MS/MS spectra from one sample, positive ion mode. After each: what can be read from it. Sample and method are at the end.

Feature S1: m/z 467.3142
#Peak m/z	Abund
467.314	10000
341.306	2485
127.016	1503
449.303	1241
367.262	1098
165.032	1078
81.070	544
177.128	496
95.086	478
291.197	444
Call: Ion formula C28H44NaO4+; adduct and structure open. Another ion of the same compound would help confirm this. (p = 0.91). tR 696 s.
Peak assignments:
81.070 C6H9+
95.086 C7H11+
127.016 C7H4NaO+
165.032 C10H6NaO+
177.128 C12H17O+
291.197 C18H27O3+ (loss of C10H17NaO)
341.306 C21H41O3+ (loss of C7H3NaO)
367.262 C23H36NaO2+ (loss of C5H8O2)
449.303 C28H42NaO3+ (loss of H2O)
467.314 C28H44NaO4+ precursor

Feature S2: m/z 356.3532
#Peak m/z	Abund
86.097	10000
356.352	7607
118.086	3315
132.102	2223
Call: Ion formula C22H46NO2+; adduct and structure open. (p = 0.99). tR 700 s.
Peak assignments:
86.097 C5H12N+
118.086 C5H12NO2+
132.102 C6H14NO2+
356.352 C22H46NO2+ precursor

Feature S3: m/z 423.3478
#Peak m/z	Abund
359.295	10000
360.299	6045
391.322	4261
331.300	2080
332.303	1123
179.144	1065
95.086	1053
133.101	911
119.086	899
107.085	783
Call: Ion C26H47O4+, likely [M+H]+ of C26H46O4; structure open. (p = 0.98). tR 702 s.
Peak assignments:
95.086 C7H11+
107.085 C8H11+
119.086 C9H11+
133.101 C10H13+
179.144 C12H19O+
331.300 C23H39O+ (loss of C3H8O3)
359.295 C24H39O2+ (loss of C2H8O2)
391.322 C25H43O3+ (loss of CH4O)

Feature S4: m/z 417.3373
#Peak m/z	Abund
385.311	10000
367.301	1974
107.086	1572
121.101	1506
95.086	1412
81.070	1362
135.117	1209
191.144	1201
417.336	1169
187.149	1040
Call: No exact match. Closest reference: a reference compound, CCOC(=O)CCC(C)C1CCC2C3CCC4CC(O)CCC4(C)C3CC(O)C12C ([M+H-H2O]+ 403.3207), shifted by +14.0157 (+CH2). That gives C27H45O3+. The formula is firmer than the structure. tR 708 s.
Peak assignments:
81.070 C6H9+
95.086 C7H11+
107.086 C8H11+
121.101 C9H13+
135.117 C10H15+
187.149 C14H19+
385.311 C26H41O2+ (loss of CH4O)
417.336 C27H45O3+ precursor

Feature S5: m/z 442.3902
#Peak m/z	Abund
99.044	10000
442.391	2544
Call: Ion formula C26H52NO4+; adduct and structure open. (p = 0.95). tR 715 s.
Peak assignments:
99.044 C5H7O2+
442.391 C26H52NO4+ precursor

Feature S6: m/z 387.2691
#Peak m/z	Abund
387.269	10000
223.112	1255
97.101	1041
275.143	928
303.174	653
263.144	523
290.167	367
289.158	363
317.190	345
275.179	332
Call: Level 4: C28H35O+. tR 716 s.
Peak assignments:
97.101 C7H13+
223.112 C16H15O+ (loss of C12H20)
263.144 C19H19O+ (loss of C9H16)
275.143 C20H19O+ (loss of C8H16)
275.179 C21H23+ (loss of C7H12O)
289.158 C21H21O+ (loss of C7H14)
290.167 C21H22O+•
303.174 C22H23O+ (loss of C6H12)
317.190 C23H25O+ (loss of C5H10)
387.269 C28H35O+ precursor

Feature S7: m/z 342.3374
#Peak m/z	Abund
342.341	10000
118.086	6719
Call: No annotation. tR 717 s.

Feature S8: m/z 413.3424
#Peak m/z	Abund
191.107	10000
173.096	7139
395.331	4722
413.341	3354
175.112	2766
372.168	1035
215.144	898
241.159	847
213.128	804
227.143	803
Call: Ion C28H45O2+, likely [M+H]+ of C28H44O2; structure open. Class: Steroids and steroid derivatives. (p = 0.95). tR 719 s.
Ranked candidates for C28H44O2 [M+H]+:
CC(C)C(C)CCC(C)C1CCC2C3=C(CCC21C)C1(C)CCC(O)CC1=CC3=O (in silico): 0.20
something else: 0.80
Peak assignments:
173.096 C12H13O+
175.112 C12H15O+
191.107 C12H15O2+
213.128 C15H17O+
215.144 C15H19O+ (loss of C13H26O)
227.143 C16H19O+ (loss of C12H26O)
241.159 C17H21O+ (loss of C11H24O)
395.331 C28H43O+ (loss of H2O)
413.341 C28H45O2+ precursor

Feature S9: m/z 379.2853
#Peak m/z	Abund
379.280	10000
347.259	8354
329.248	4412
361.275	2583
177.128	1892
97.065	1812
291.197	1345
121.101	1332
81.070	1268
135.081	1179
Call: No confident match or formula. tR 720 s.

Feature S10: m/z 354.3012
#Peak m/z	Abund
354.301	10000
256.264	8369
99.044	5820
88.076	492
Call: Ion formula C21H40NO3+; adduct and structure open. (p = 0.96). tR 729 s.
Peak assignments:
88.076 C4H10NO+
99.044 C5H7O2+
256.264 C16H34NO+ (loss of C5H6O2)
354.301 C21H40NO3+ precursor

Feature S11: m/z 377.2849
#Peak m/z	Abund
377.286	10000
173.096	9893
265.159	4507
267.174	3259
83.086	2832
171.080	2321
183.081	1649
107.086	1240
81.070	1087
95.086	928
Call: Ion formula C27H37O+; adduct and structure open. (p = 1.00). tR 730 s.
Peak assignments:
81.070 C6H9+
83.086 C6H11+
95.086 C7H11+
107.086 C8H11+
171.080 C12H11O+
173.096 C12H13O+
183.081 C13H11O+ (loss of C14H26)
265.159 C19H21O+ (loss of C8H16)
267.174 C19H23O+ (loss of C8H14)
377.286 C27H37O+ precursor

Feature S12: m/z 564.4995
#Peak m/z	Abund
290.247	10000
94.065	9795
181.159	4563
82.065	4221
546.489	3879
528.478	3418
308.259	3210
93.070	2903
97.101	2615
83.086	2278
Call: Ion formula C35H66NO4+; adduct and structure open. (p = 1.00). tR 733 s.
Peak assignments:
82.065 C5H8N+
83.086 C6H11+
93.070 C7H9+
94.065 C6H8N+
97.101 C7H13+
181.159 C12H21O+
290.247 C19H32NO+
308.259 C19H34NO2+
528.478 C35H62NO2+ (loss of 2 H2O)
546.489 C35H64NO3+ (loss of H2O)

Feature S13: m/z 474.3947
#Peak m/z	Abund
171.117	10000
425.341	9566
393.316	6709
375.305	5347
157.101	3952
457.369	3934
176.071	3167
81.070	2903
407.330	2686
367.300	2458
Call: Ion formula C30H52NO3+; adduct and structure open. (p = 0.99). tR 740 s.
Peak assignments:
81.070 C6H9+
157.101 C12H13+
171.117 C13H15+
176.071 C10H10NO2+
375.305 C28H39+ (loss of C2H13NO3)
393.316 C28H41O+ (loss of C2H11NO2)
407.330 C29H43O+ (loss of CH9NO2)
425.341 C29H45O2+ (loss of CH7NO)
457.369 C30H49O3+ (loss of NH3)

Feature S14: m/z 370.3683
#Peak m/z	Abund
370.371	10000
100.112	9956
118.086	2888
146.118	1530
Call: No confident match or formula. tR 742 s.

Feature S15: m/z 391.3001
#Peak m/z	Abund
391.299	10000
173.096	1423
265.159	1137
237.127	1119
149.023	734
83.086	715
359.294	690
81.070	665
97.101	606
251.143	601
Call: Tentative composition C28H39O+. (p = 0.51). tR 744 s.
Peak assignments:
81.070 C6H9+
83.086 C6H11+
97.101 C7H13+
173.096 C12H13O+
237.127 C17H17O+ (loss of C11H22)
251.143 C18H19O+ (loss of C10H20)
265.159 C19H21O+ (loss of C9H18)
391.299 C28H39O+ precursor

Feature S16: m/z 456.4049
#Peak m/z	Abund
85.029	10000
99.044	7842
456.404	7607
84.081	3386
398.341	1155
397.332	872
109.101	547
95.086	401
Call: Level 3: CAR 20:0 | C27H53NO4 | [M+H]+. Branching and the place of the chain on the backbone are not determined. tR 746 s.
Peak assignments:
84.081 C5H10N+
85.029 C4H5O2+
95.086 C7H11+
99.044 C5H7O2+
109.101 C8H13+
397.332 C24H45O4+ (loss of C3H9N)
456.404 C27H54NO4+ precursor

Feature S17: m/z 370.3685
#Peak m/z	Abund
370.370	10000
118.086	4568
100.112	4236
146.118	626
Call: Ion C23H48NO2+, likely [M+H]+ of C23H47NO2; structure open. (p = 0.94). tR 747 s.
Peak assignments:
100.112 C6H14N+
118.086 C5H12NO2+
146.118 C7H16NO2+
370.370 C23H48NO2+ precursor

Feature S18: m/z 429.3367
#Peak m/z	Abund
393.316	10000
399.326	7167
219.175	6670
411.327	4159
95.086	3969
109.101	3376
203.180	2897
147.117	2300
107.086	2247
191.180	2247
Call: Ion formula C28H45O3+; adduct and structure open. (p = 0.99). tR 749 s.
Peak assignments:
95.086 C7H11+
107.086 C8H11+
109.101 C8H13+
147.117 C11H15+
191.180 C14H23+
203.180 C15H23+
219.175 C15H23O+
393.316 C28H41O+ (loss of 2 H2O)
399.326 C27H43O2+ (loss of CH2O)
411.327 C28H43O2+ (loss of H2O)

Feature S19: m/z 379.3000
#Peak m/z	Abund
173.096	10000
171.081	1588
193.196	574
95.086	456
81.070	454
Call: Ion formula C27H39O+; adduct and structure open. Class: Steroids and steroid derivatives. (p = 0.91). tR 752 s.
Peak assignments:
81.070 C6H9+
95.086 C7H11+
171.081 C12H11O+
173.096 C12H13O+
193.196 C14H25+ (loss of C13H14O)

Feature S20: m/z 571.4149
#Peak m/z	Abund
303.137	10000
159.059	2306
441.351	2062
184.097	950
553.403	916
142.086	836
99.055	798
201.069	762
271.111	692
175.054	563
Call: Ion C31H59N2O5S+, likely [M+H]+ of C31H58N2O5S; structure open. (p = 0.93). tR 754 s.
Peak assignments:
99.055 C4H7N2O+
142.086 C7H12NO2+
159.059 C6H11N2OS+
184.097 C9H14NO3+
441.351 C25H49N2O2S+ (loss of C6H10O3)
553.403 C31H57N2O4S+ (loss of H2O)

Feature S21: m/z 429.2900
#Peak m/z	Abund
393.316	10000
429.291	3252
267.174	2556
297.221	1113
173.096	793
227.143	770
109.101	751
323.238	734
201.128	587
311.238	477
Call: Unknown. tR 762 s.

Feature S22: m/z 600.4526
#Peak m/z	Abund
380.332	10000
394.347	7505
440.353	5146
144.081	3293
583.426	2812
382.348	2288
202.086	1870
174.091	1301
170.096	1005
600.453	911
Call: Ion formula C39H58N3O2+; adduct and structure open. (p = 0.93). tR 772 s.
Peak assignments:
144.081 C10H10N+
170.096 C12H12N+
174.091 C11H12NO+
202.086 C12H12NO2+
380.332 C27H42N+
382.348 C27H44N+
394.347 C28H44N+
440.353 C29H46NO2+ (loss of C10H12N2)
583.426 C39H55N2O2+ (loss of NH3)
600.453 C39H58N3O2+ precursor

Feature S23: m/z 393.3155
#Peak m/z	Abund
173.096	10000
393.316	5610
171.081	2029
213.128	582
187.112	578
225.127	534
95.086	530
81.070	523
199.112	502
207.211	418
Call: Ion formula C28H41O+; adduct and structure open. (p = 0.97). tR 773 s.
Peak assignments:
81.070 C6H9+
95.086 C7H11+
171.081 C12H11O+
173.096 C12H13O+
187.112 C13H15O+
199.112 C14H15O+ (loss of C14H26)
207.211 C15H27+ (loss of C13H14O)
213.128 C15H17O+ (loss of C13H24)
225.127 C16H17O+ (loss of C12H24)
393.316 C28H41O+ precursor

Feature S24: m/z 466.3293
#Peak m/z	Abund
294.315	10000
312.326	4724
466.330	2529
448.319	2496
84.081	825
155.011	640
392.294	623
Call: Ion C23H49NO6P+, likely [M+H]+ of C23H48NO6P; structure open. (p = 0.97). tR 784 s.
Peak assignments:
84.081 C5H10N+
155.011 C3H8O5P+
294.315 C20H40N+ (loss of C3H9O6P)
312.326 C20H42NO+ (loss of C3H7O5P)
392.294 C20H43NO4P+ (loss of C3H6O2)
448.319 C23H47NO5P+ (loss of H2O)
466.330 C23H49NO6P+ precursor

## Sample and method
Source given for the study: environmental samples
MS platform: Q Exactive
Sample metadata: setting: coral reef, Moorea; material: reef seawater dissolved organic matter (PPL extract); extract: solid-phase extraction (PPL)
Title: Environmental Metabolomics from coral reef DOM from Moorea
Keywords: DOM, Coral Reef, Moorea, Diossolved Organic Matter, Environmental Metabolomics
